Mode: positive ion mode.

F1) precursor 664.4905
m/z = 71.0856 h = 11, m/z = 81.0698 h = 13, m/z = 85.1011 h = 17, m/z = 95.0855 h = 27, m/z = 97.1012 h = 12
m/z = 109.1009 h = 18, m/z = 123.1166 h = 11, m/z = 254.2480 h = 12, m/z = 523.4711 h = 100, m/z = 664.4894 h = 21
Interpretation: [M+H]+ of PE 30:0, C35H70NO8P (rule-based lipid annotation). RT = 1001 s.
Peaks:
71.0856 C5H11+
81.0698 C6H9+
85.1011 C6H13+
95.0855 C7H11+
97.1012 C7H13+
109.1009 C8H13+
123.1166 C9H15+
254.2480 C16H32NO+
523.4711 C33H63O4+
664.4894 C35H71NO8P+ precursor

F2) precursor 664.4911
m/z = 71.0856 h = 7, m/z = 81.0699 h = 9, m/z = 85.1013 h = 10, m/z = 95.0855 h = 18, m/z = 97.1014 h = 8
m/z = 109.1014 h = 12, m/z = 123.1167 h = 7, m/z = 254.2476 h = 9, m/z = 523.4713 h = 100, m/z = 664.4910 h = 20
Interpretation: [M+H]+ of PE 30:0, C35H70NO8P (rule-based lipid annotation). RT = 1002 s.
Peaks:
71.0856 C5H11+
81.0699 C6H9+
85.1013 C6H13+
95.0855 C7H11+
97.1014 C7H13+
109.1014 C8H13+
123.1167 C9H15+
254.2476 C16H32NO+
523.4713 C33H63O4+
664.4910 C35H71NO8P+ precursor

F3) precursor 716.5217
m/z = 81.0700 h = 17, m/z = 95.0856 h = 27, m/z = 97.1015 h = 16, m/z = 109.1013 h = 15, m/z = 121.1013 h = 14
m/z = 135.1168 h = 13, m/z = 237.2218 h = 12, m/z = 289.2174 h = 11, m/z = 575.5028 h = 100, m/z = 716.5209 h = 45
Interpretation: Lipid: PE 34:2 (C39H74NO8P, [M+H]+). RT = 1009 s.
Peaks:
81.0700 C6H9+
95.0856 C7H11+
97.1015 C7H13+
109.1013 C8H13+
237.2218 C16H29O+
575.5028 C37H67O4+
716.5209 C39H75NO8P+ precursor

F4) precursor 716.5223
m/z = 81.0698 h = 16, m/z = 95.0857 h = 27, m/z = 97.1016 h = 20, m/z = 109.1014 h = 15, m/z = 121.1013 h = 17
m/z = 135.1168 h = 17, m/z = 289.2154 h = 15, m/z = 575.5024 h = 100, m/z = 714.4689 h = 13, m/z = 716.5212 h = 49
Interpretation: Lipid: PE 34:2 (C39H74NO8P, [M+H]+). RT = 1011 s.
Peaks:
81.0698 C6H9+
95.0857 C7H11+
97.1016 C7H13+
109.1014 C8H13+
289.2154 C19H29O2+
575.5024 C37H67O4+
716.5212 C39H75NO8P+ precursor

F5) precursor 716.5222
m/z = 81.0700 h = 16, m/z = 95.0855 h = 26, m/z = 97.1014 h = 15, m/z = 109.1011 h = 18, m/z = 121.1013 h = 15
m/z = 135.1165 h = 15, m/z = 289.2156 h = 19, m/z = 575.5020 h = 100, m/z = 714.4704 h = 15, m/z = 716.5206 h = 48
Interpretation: Fragments are those of a phosphatidylethanolamine. Mass fits PE 34:2, C39H74NO8P, as [M+H]+. RT = 1012 s.
Peaks:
81.0700 C6H9+
95.0855 C7H11+
97.1014 C7H13+
109.1011 C8H13+
289.2156 C19H29O2+
575.5020 C37H67O4+
716.5206 C39H75NO8P+ precursor

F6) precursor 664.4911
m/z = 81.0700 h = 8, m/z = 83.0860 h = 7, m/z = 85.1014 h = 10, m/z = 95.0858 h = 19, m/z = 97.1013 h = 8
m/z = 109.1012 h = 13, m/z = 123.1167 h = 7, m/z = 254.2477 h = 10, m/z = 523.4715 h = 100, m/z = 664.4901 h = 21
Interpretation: Level 3: PE 30:0 | C35H70NO8P | [M+H]+. RT = 1015 s.
Peaks:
81.0700 C6H9+
83.0860 C6H11+
85.1014 C6H13+
95.0858 C7H11+
97.1013 C7H13+
109.1012 C8H13+
123.1167 C9H15+
254.2477 C16H32NO+
523.4715 C33H63O4+
664.4901 C35H71NO8P+ precursor

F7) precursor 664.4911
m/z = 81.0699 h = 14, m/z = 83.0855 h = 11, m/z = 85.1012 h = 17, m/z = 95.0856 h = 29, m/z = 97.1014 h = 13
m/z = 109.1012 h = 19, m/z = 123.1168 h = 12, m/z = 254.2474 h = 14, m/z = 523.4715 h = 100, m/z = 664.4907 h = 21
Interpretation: Lipid: PE 30:0 (C35H70NO8P, [M+H]+). Sum composition; the individual chains are not resolved. RT = 1016 s.
Peaks:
81.0699 C6H9+
83.0855 C6H11+
85.1012 C6H13+
95.0856 C7H11+
97.1014 C7H13+
109.1012 C8H13+
123.1168 C9H15+
254.2474 C16H32NO+
523.4715 C33H63O4+
664.4907 C35H71NO8P+ precursor

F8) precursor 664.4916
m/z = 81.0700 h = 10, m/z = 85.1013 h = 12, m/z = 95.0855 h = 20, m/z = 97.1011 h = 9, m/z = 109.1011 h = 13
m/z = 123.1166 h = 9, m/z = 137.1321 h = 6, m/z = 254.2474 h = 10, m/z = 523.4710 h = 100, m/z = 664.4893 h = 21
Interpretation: Fragments are those of a phosphatidylethanolamine. Mass fits PE 30:0, C35H70NO8P, as [M+H]+. RT = 1018 s.
Peaks:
81.0700 C6H9+
85.1013 C6H13+
95.0855 C7H11+
97.1011 C7H13+
109.1011 C8H13+
123.1166 C9H15+
137.1321 C10H17+
254.2474 C16H32NO+
523.4710 C33H63O4+
664.4893 C35H71NO8P+ precursor

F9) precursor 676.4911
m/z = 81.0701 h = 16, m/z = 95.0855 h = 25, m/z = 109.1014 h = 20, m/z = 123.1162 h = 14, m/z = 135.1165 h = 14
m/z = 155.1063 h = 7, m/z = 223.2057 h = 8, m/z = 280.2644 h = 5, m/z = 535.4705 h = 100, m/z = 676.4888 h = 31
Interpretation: PE 31:1, C36H70NO8P, [M+H]+; phosphatidylethanolamine by its class-specific fragments. RT = 1021 s.
Peaks:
81.0701 C6H9+
95.0855 C7H11+
109.1014 C8H13+
123.1162 C9H15+
155.1063 C9H15O2+
223.2057 C15H27O+
280.2644 C18H34NO+
535.4705 C34H63O4+
676.4888 C36H71NO8P+ precursor

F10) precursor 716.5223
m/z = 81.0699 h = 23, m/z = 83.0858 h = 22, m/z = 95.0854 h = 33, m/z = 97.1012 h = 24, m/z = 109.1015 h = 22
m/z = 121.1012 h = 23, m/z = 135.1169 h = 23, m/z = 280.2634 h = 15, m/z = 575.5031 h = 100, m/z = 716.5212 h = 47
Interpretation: Level 3: PE 34:2 | C39H74NO8P | [M+H]+. RT = 1024 s.
Peaks:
81.0699 C6H9+
83.0858 C6H11+
95.0854 C7H11+
97.1012 C7H13+
109.1015 C8H13+
280.2634 C18H34NO+
575.5031 C37H67O4+
716.5212 C39H75NO8P+ precursor

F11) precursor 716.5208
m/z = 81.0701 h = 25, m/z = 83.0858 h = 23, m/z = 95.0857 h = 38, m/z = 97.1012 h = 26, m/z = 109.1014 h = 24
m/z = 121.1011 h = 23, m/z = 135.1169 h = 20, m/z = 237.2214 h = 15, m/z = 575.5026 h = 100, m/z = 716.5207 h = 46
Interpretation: Fragments are those of a phosphatidylethanolamine. Mass fits PE 34:2, C39H74NO8P, as [M+H]+. RT = 1027 s.
Peaks:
81.0701 C6H9+
83.0858 C6H11+
95.0857 C7H11+
97.1012 C7H13+
109.1014 C8H13+
237.2214 C16H29O+
575.5026 C37H67O4+
716.5207 C39H75NO8P+ precursor

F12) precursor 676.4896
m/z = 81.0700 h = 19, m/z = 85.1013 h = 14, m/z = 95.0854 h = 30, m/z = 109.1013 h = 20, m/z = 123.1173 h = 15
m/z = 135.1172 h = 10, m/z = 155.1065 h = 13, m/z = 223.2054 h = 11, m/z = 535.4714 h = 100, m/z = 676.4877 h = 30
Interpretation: Lipid: PE 31:1 (C36H70NO8P, [M+H]+). RT = 1028 s.
Peaks:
81.0700 C6H9+
85.1013 C6H13+
95.0854 C7H11+
109.1013 C8H13+
123.1173 C9H15+
155.1065 C9H15O2+
223.2054 C15H27O+
535.4714 C34H63O4+
676.4877 C36H71NO8P+ precursor

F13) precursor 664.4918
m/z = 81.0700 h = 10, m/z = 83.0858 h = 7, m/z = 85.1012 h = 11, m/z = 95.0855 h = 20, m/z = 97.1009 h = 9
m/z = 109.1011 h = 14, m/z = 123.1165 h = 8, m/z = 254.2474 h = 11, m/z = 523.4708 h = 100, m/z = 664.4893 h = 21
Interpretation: Fragments are those of a phosphatidylethanolamine. Mass fits PE 30:0, C35H70NO8P, as [M+H]+. RT = 1030 s.
Peaks:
81.0700 C6H9+
83.0858 C6H11+
85.1012 C6H13+
95.0855 C7H11+
97.1009 C7H13+
109.1011 C8H13+
123.1165 C9H15+
254.2474 C16H32NO+
523.4708 C33H63O4+
664.4893 C35H71NO8P+ precursor

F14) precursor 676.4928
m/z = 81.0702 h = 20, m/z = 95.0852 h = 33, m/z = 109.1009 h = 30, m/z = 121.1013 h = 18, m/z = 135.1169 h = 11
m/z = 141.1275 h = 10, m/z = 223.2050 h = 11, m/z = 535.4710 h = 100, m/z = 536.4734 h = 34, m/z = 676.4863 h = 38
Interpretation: [M+H]+ of PE 31:1, C36H70NO8P (rule-based lipid annotation). RT = 1031 s.
Peaks:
81.0702 C6H9+
95.0852 C7H11+
109.1009 C8H13+
141.1275 C9H17O+
223.2050 C15H27O+
535.4710 C34H63O4+
676.4863 C36H71NO8P+ precursor

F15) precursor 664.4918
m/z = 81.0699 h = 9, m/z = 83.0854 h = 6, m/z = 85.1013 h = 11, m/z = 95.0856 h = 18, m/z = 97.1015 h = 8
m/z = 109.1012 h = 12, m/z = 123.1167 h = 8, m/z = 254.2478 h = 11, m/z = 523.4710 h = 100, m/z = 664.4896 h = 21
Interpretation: [M+H]+ of PE 30:0, C35H70NO8P (rule-based lipid annotation). RT = 1031 s.
Peaks:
81.0699 C6H9+
83.0854 C6H11+
85.1013 C6H13+
95.0856 C7H11+
97.1015 C7H13+
109.1012 C8H13+
123.1167 C9H15+
254.2478 C16H32NO+
523.4710 C33H63O4+
664.4896 C35H71NO8P+ precursor

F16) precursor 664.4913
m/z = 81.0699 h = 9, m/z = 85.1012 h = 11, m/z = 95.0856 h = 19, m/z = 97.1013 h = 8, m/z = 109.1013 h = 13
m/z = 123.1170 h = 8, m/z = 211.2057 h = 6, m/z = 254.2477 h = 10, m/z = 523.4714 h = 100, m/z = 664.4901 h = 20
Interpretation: phosphatidylethanolamine; PE 30:0; C35H70NO8P; [M+H]+. RT = 1033 s.
Peaks:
81.0699 C6H9+
85.1012 C6H13+
95.0856 C7H11+
97.1013 C7H13+
109.1013 C8H13+
123.1170 C9H15+
211.2057 C14H27O+
254.2477 C16H32NO+
523.4714 C33H63O4+
664.4901 C35H71NO8P+ precursor

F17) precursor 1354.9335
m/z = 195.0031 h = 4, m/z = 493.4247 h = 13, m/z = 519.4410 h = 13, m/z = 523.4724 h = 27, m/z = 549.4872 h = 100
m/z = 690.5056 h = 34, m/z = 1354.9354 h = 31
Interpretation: No confident match or formula. RT = 1039 s

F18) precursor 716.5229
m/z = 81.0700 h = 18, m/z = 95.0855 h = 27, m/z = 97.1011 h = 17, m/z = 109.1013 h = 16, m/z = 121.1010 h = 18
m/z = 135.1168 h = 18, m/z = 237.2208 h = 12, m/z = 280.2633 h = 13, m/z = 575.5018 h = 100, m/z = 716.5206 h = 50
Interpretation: [M+H]+ of PE 34:2, C39H74NO8P (rule-based lipid annotation). RT = 1040 s.
Peaks:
81.0700 C6H9+
95.0855 C7H11+
97.1011 C7H13+
109.1013 C8H13+
237.2208 C16H29O+
280.2633 C18H34NO+
575.5018 C37H67O4+
716.5206 C39H75NO8P+ precursor

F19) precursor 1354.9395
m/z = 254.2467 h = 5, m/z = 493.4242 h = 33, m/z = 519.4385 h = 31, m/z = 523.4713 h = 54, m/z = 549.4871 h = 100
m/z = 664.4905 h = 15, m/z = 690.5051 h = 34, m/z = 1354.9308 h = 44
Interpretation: Unassigned. RT = 1040 s

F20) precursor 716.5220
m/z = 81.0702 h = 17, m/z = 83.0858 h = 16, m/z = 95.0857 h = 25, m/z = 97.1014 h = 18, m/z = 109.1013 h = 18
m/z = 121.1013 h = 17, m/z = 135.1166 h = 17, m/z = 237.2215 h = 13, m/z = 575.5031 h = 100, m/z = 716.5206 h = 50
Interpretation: PE 34:2, C39H74NO8P, [M+H]+; phosphatidylethanolamine by its class-specific fragments. RT = 1043 s.
Peaks:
81.0702 C6H9+
83.0858 C6H11+
95.0857 C7H11+
97.1014 C7H13+
109.1013 C8H13+
237.2215 C16H29O+
575.5031 C37H67O4+
716.5206 C39H75NO8P+ precursor

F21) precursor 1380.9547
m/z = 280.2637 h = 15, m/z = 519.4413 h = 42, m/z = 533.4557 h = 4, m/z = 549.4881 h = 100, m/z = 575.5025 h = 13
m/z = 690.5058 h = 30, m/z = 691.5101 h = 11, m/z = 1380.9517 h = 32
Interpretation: Unknown. RT = 1045 s

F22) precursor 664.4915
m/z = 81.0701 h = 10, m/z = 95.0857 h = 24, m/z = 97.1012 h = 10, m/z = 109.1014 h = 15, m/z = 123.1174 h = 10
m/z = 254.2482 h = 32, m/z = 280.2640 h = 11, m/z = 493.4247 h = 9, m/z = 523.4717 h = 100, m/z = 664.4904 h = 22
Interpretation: PE 30:0, C35H70NO8P, [M+H]+; phosphatidylethanolamine by its class-specific fragments. RT = 1046 s.
Peaks:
81.0701 C6H9+
95.0857 C7H11+
97.1012 C7H13+
109.1014 C8H13+
123.1174 C9H15+
254.2482 C16H32NO+
280.2640 C18H34NO+
493.4247 C31H57O4+
523.4717 C33H63O4+
664.4904 C35H71NO8P+ precursor

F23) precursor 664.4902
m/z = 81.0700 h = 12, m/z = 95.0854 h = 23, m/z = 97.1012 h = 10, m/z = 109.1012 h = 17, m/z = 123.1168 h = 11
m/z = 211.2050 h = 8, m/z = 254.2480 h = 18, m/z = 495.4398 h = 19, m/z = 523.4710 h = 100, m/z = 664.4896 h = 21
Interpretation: PE 30:0, C35H70NO8P, [M+H]+; phosphatidylethanolamine by its class-specific fragments. RT = 1048 s.
Peaks:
81.0700 C6H9+
95.0854 C7H11+
97.1012 C7H13+
109.1012 C8H13+
123.1168 C9H15+
211.2050 C14H27O+
254.2480 C16H32NO+
495.4398 C31H59O4+
523.4710 C33H63O4+
664.4896 C35H71NO8P+ precursor

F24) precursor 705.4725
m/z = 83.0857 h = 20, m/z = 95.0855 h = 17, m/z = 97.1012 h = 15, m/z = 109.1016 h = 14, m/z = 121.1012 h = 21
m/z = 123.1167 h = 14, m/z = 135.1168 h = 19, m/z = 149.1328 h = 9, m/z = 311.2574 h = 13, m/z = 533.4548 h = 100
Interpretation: Ion C37H70O10P+, likely [M+H]+ of C37H69O10P; structure open. RT = 1048 s.
Peaks:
83.0857 C6H11+
95.0855 C7H11+
97.1012 C7H13+
109.1016 C8H13+
123.1167 C9H15+
149.1328 C11H17+
311.2574 C19H35O3+
533.4548 C34H61O4+

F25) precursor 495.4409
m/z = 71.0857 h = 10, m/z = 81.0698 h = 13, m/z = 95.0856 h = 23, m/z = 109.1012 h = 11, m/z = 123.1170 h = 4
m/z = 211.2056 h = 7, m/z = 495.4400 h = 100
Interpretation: Composition C31H59O4+; not identified further. RT = 1049 s.
Peaks:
71.0857 C5H11+
81.0698 C6H9+
95.0856 C7H11+
109.1012 C8H13+
123.1170 C9H15+
211.2056 C14H27O+
495.4400 C31H59O4+ precursor

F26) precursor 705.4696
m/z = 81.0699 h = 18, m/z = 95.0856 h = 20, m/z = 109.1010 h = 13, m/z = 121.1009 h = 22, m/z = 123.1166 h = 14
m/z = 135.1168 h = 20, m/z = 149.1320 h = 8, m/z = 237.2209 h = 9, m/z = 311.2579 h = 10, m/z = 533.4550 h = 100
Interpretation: Ion C37H70O10P+, likely [M+H]+ of C37H69O10P; structure open. RT = 1050 s.
Peaks:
81.0699 C6H9+
95.0856 C7H11+
109.1010 C8H13+
123.1166 C9H15+
149.1320 C11H17+
237.2209 C16H29O+
311.2579 C19H35O3+
533.4550 C34H61O4+

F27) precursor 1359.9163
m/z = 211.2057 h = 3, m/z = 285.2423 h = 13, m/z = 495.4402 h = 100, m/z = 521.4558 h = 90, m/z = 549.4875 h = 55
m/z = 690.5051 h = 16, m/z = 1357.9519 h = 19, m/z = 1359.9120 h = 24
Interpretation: No confident match or formula. RT = 1054 s

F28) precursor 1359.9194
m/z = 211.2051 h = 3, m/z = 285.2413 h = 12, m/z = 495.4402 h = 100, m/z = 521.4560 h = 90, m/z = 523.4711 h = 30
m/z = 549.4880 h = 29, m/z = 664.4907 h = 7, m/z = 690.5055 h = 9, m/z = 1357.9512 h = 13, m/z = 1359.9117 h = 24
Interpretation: Unknown. RT = 1055 s

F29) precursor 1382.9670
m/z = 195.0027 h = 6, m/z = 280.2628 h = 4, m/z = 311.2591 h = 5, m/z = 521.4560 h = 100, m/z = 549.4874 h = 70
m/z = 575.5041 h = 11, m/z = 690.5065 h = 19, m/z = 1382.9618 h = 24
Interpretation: Unknown. RT = 1055 s

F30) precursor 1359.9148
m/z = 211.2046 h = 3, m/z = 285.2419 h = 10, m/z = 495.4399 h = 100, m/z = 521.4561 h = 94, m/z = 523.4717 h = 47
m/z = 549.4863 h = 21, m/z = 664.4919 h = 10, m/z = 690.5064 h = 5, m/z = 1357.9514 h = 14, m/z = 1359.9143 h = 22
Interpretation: Unassigned. RT = 1057 s

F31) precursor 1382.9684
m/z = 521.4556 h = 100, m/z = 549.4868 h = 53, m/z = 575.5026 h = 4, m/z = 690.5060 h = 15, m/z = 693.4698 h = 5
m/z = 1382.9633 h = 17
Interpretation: Unassigned. RT = 1057 s

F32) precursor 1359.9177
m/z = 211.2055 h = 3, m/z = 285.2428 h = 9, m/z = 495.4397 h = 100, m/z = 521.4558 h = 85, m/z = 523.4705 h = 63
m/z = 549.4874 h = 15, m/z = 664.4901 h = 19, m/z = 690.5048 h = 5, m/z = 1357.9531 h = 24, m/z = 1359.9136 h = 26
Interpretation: No annotation. RT = 1058 s

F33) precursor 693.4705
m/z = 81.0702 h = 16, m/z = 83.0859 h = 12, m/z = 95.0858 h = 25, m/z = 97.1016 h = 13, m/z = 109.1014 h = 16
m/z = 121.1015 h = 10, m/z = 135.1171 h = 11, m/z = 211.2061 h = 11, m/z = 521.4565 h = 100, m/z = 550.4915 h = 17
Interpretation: Ion C36H70O10P+, likely [M+H]+ of C36H69O10P; structure open. Class: Glycerophospholipids. RT = 1060 s.
Peaks:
81.0702 C6H9+
83.0859 C6H11+
95.0858 C7H11+
97.1016 C7H13+
109.1014 C8H13+
211.2061 C14H27O+
521.4565 C33H61O4+

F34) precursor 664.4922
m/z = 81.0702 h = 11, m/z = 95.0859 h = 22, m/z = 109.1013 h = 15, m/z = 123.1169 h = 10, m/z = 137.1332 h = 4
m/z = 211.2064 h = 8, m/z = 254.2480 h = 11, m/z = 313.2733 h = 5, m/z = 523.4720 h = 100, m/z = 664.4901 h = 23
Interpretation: phosphatidylethanolamine; PE 30:0; C35H70NO8P; [M+H]+. May be an in-source fragment of F32. RT = 1061 s.
Peaks:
81.0702 C6H9+
95.0859 C7H11+
109.1013 C8H13+
123.1169 C9H15+
137.1332 C10H17+
211.2064 C14H27O+
254.2480 C16H32NO+
313.2733 C19H37O3+
523.4720 C33H63O4+
664.4901 C35H71NO8P+ precursor

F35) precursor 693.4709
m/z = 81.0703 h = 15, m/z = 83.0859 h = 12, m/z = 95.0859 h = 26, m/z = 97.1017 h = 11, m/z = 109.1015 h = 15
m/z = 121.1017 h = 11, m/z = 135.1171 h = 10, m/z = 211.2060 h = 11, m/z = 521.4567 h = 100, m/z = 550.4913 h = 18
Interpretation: Ion C36H70O10P+, likely [M+H]+ of C36H69O10P; structure open. RT = 1062 s.
Peaks:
81.0703 C6H9+
83.0859 C6H11+
95.0859 C7H11+
97.1017 C7H13+
109.1015 C8H13+
211.2060 C14H27O+
521.4567 C33H61O4+

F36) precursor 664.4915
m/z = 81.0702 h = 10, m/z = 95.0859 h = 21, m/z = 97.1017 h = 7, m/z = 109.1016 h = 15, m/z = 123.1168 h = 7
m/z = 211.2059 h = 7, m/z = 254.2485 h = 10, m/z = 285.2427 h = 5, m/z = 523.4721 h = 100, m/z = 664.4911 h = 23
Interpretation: Level 3: PE 30:0 | C35H70NO8P | [M+H]+. May be an in-source fragment of F32. RT = 1062 s.
Peaks:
81.0702 C6H9+
95.0859 C7H11+
97.1017 C7H13+
109.1016 C8H13+
123.1168 C9H15+
211.2059 C14H27O+
254.2485 C16H32NO+
285.2427 C17H33O3+
523.4721 C33H63O4+
664.4911 C35H71NO8P+ precursor

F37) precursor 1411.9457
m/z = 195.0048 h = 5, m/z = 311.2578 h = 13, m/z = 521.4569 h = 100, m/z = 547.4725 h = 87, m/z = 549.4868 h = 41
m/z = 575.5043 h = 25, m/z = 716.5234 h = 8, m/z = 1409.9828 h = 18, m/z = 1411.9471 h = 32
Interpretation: Unknown. RT = 1066 s

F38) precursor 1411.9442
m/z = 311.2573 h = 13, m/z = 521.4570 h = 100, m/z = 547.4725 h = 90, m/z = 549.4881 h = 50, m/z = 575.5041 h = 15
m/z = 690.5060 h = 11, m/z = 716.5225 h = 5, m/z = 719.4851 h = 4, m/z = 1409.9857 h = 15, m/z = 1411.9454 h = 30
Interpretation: Unknown. RT = 1068 s

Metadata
Species: Pseudoalteromonas
Mass spectrometer: impact II
Sample metadata: strain: Cnat-2-18; extract: Lyophilized; medium: broth
Data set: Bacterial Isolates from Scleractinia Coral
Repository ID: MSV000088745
